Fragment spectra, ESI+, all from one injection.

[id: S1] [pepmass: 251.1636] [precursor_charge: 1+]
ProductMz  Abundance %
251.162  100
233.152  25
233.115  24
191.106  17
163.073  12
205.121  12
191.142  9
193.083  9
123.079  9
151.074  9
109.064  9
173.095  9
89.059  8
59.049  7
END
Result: Likely formula C15H22O3 ([M+H]+, ion C15H23O3+). (p = 0.95). Eluted at 155 s.
Peak assignments: 251.162 = C15H23O3+ (precursor); 233.152 = C15H21O2+ loss of H2O; 205.121 = C13H17O2+ loss of C2H6O; 191.142 = C13H19O+ loss of C2H4O2; 191.106 = C12H15O2+ loss of C3H8O; 173.095 = C12H13O+ loss of C3H10O2; 163.073 = C10H11O2+ loss of C5H12O; 151.074 = C9H11O2+; 123.079 = C8H11O+; 109.064 = C7H9O+; 59.049 = C3H7O+

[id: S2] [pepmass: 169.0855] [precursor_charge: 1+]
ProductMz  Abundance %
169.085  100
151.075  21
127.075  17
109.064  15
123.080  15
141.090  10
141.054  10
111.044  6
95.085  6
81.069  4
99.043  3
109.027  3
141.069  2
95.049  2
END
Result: Likely formula C9H12O3 ([M+H]+, ion C9H13O3+). (p = 0.84). Eluted at 156 s.
Peak assignments: 169.085 = C9H13O3+ (precursor); 151.075 = C9H11O2+ loss of H2O; 141.090 = C8H13O2+ loss of CO; 141.054 = C7H9O3+ loss of C2H4; 127.075 = C7H11O2+ loss of C2H2O; 123.080 = C8H11O+ loss of CH2O2; 111.044 = C6H7O2+ loss of C3H6O; 109.064 = C7H9O+ loss of C2H4O2; 109.027 = C6H5O2+ loss of C3H8O; 99.043 = C5H7O2+ loss of C4H6O; 95.085 = C7H11+ loss of C2H2O3; 95.049 = C6H7O+ loss of C3H6O2; 81.069 = C6H9+ loss of C3H4O3
Possible structures for C9H12O3 [M+H]+ (probability): 0.13 3-methyl-2-(3-oxobutyl)-2H-furan-5-one, CC(=O)CCC1OC(=O)C=C1C; 0.04 3,5-dimethyl-5-(2-oxopropyl)furan-2-one, CC(=O)CC1(C)C=C(C)C(=O)O1; 0.03 8-oxaspiro[4.5]decane-7,9-dione, O=C1CC2(CCCC2)CC(=O)O1; 0.80 not listed

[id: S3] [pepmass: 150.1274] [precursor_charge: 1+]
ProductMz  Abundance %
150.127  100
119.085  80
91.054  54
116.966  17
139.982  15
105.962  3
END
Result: Ion formula C10H16N+; adduct and structure open. Likely class: Benzene and substituted derivatives. (p = 1.00). Eluted at 156 s.
Peak assignments: 150.127 = C10H16N+ (precursor); 119.085 = C9H11+ loss of CH5N; 91.054 = C7H7+ loss of C3H9N

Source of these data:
Acquired on: LTQ Orbitrap Elite
Study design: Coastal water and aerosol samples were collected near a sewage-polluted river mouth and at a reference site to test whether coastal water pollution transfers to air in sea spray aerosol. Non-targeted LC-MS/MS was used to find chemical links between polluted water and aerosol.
Sample metadata: run type: pooled QC
Dataset: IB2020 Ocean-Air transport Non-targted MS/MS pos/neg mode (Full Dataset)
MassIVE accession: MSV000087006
